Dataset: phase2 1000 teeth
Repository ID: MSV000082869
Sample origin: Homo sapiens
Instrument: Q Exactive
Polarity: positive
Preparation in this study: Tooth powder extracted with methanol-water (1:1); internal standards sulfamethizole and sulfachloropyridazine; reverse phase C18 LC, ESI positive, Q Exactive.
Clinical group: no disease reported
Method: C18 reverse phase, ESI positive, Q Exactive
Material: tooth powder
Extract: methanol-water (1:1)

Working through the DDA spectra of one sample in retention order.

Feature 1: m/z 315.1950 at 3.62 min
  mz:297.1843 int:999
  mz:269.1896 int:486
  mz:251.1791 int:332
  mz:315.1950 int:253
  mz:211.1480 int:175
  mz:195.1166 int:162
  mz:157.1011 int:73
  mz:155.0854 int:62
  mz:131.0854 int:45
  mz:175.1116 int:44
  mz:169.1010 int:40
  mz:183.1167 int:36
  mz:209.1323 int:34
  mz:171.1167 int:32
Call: Composition C20H27O3+; not identified further.
Assigned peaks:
- m/z 131.0854 C10H11+
- m/z 155.0854 C12H11+
- m/z 157.1011 C12H13+
- m/z 169.1010 C13H13+
- m/z 175.1116 C12H15O+
- m/z 195.1166 C15H15+
- m/z 211.1480 C16H19+
- m/z 251.1791 C19H23+
- m/z 269.1896 C19H25O+
- m/z 297.1843 C20H25O2+
- m/z 315.1950 C20H27O3+ (precursor)

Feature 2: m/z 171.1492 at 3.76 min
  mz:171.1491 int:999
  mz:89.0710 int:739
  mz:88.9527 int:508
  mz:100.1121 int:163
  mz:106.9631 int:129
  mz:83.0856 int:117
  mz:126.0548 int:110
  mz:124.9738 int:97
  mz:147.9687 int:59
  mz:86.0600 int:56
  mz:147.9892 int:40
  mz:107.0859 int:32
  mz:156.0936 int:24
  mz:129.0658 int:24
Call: Likely formula C9H18N2O ([M+H]+, ion C9H19N2O+).
Assigned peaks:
- m/z 83.0856 C6H11+
- m/z 86.0600 C4H8NO+
- m/z 89.0710 C3H9N2O+
- m/z 100.1121 C6H14N+
- m/z 107.0859 C8H11+
- m/z 171.1491 C9H19N2O+ (precursor)
Structure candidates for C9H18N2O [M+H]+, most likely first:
- 2-amino-N-cyclohexylpropanamide, CC(N)C(=O)NC1CCCCC1 (14%)
- 1-Cyclohexyl-3-ethylurea, CCNC(=O)NC1CCCCC1 (6%)
- not listed (80%)

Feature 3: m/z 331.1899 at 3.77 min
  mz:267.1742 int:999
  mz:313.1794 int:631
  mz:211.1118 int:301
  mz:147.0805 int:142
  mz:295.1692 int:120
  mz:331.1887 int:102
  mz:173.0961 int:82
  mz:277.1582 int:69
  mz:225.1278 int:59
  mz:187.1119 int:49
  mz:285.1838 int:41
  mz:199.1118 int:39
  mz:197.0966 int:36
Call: Composition C20H27O4+; not identified further.
Assigned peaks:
- m/z 147.0805 C10H11O+
- m/z 173.0961 C12H13O+
- m/z 187.1119 C13H15O+
- m/z 211.1118 C15H15O+
- m/z 225.1278 C16H17O+
- m/z 267.1742 C19H23O+
- m/z 277.1582 C20H21O+
- m/z 285.1838 C19H25O2+
- m/z 295.1692 C20H23O2+
- m/z 313.1794 C20H25O3+
- m/z 331.1887 C20H27O4+ (precursor)

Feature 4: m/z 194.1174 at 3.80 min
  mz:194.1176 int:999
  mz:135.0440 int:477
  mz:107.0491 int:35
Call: Composition C11H16NO2+; not identified further.
Assigned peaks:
- m/z 107.0491 C7H7O+
- m/z 135.0440 C8H7O2+
- m/z 194.1176 C11H16NO2+ (precursor)

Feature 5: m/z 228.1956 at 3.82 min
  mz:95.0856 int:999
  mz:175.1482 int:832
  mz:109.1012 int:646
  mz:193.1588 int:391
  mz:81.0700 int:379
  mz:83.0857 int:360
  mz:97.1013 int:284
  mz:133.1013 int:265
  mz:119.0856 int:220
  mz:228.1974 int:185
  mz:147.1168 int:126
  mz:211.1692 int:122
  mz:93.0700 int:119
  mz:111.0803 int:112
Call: Composition C13H26NO2+; not identified further.
Assigned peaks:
- m/z 81.0700 C6H9+
- m/z 83.0857 C6H11+
- m/z 93.0700 C7H9+
- m/z 95.0856 C7H11+
- m/z 97.1013 C7H13+
- m/z 109.1012 C8H13+
- m/z 111.0803 C7H11O+
- m/z 119.0856 C9H11+
- m/z 133.1013 C10H13+
- m/z 147.1168 C11H15+
- m/z 175.1482 C13H19+
- m/z 193.1588 C13H21O+
- m/z 211.1692 C13H23O2+
- m/z 228.1974 C13H26NO2+ (precursor)

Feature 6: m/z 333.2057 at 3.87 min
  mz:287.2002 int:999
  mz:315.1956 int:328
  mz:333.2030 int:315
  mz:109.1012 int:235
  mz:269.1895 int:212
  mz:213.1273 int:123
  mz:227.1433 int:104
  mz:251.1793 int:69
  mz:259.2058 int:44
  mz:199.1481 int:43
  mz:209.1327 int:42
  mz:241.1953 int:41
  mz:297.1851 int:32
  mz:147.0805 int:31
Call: Level 3: related to the [M+H]+ ion of Steviol, C=C1CC23CCC4C(C)(C(=O)O)CCCC4(C)C2CCC1(O)C3, with +O -H2 (+13.9793 Da). Likely C20H28O4, observed as [M+H]+. The scaffold is a hypothesis.
Assigned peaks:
- m/z 109.1012 C8H13+
- m/z 147.0805 C10H11O+
- m/z 199.1481 C15H19+
- m/z 213.1273 C15H17O+
- m/z 227.1433 C16H19O+
- m/z 241.1953 C18H25+
- m/z 259.2058 C18H27O+
- m/z 269.1895 C19H25O+
- m/z 287.2002 C19H27O2+
- m/z 297.1851 C20H25O2+
- m/z 315.1956 C20H27O3+
- m/z 333.2030 C20H29O4+ (precursor)

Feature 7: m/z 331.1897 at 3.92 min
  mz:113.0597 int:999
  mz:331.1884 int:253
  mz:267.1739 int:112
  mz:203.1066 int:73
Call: Likely formula C20H26O4 ([M+H]+, ion C20H27O4+).
Assigned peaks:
- m/z 113.0597 C6H9O2+
- m/z 203.1066 C13H15O2+
- m/z 267.1739 C19H23O+
- m/z 331.1884 C20H27O4+ (precursor)

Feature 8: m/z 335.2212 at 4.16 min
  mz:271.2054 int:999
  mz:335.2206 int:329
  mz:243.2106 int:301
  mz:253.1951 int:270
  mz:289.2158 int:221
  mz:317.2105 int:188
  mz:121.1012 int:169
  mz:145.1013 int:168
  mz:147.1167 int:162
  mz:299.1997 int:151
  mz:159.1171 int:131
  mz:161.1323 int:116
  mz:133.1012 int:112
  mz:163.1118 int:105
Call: Composition C20H31O4+; not identified further.
Assigned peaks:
- m/z 121.1012 C9H13+
- m/z 133.1012 C10H13+
- m/z 145.1013 C11H13+
- m/z 147.1167 C11H15+
- m/z 159.1171 C12H15+
- m/z 161.1323 C12H17+
- m/z 163.1118 C11H15O+
- m/z 243.2106 C18H27+
- m/z 253.1951 C19H25+
- m/z 271.2054 C19H27O+
- m/z 289.2158 C19H29O2+
- m/z 299.1997 C20H27O2+
- m/z 317.2105 C20H29O3+
- m/z 335.2206 C20H31O4+ (precursor)

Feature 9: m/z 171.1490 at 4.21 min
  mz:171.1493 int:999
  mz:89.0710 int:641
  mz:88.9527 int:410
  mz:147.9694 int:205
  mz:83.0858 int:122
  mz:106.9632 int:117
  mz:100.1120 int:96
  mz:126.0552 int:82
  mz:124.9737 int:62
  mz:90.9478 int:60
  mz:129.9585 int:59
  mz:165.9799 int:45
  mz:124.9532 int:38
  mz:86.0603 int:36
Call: Likely formula C9H18N2O ([M+H]+, ion C9H19N2O+).
Assigned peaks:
- m/z 83.0858 C6H11+
- m/z 86.0603 C4H8NO+
- m/z 89.0710 C3H9N2O+
- m/z 100.1120 C6H14N+
- m/z 171.1493 C9H19N2O+ (precursor)
Structure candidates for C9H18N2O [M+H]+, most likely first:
- 2-amino-N-cyclohexylpropanamide, CC(N)C(=O)NC1CCCCC1 (14%)
- 1-Cyclohexyl-3-ethylurea, CCNC(=O)NC1CCCCC1 (6%)
- not listed (80%)

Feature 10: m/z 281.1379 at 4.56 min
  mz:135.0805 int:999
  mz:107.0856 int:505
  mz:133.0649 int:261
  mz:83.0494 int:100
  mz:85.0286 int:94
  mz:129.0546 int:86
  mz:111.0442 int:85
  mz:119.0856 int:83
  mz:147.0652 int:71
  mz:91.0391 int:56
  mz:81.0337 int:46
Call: Composition C15H21O5+; not identified further.
Assigned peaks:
- m/z 81.0337 C5H5O+
- m/z 83.0494 C5H7O+
- m/z 85.0286 C4H5O2+
- m/z 91.0391 C3H7O3+
- m/z 107.0856 C8H11+
- m/z 111.0442 C6H7O2+
- m/z 119.0856 C9H11+
- m/z 129.0546 C6H9O3+
- m/z 133.0649 C9H9O+
- m/z 135.0805 C9H11O+
- m/z 147.0652 C6H11O4+

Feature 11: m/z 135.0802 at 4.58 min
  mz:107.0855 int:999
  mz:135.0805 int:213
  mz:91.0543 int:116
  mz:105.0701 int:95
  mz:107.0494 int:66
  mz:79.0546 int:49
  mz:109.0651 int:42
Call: Composition C9H11O+; not identified further. Class: Benzene and substituted derivatives.
Assigned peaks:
- m/z 79.0546 C6H7+
- m/z 91.0543 C7H7+
- m/z 105.0701 C8H9+
- m/z 107.0494 C7H7O+
- m/z 107.0855 C8H11+
- m/z 109.0651 C7H9O+
- m/z 135.0805 C9H11O+ (precursor)

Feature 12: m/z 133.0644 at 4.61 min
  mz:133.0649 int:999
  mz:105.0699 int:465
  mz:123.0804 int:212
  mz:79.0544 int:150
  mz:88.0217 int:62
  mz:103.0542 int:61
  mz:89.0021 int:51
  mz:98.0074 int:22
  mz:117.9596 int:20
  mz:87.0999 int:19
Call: Composition C9H9O+; not identified further. Class: Benzene and substituted derivatives.
Assigned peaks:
- m/z 79.0544 C6H7+
- m/z 103.0542 C8H7+
- m/z 105.0699 C8H9+
- m/z 133.0649 C9H9O+ (precursor)
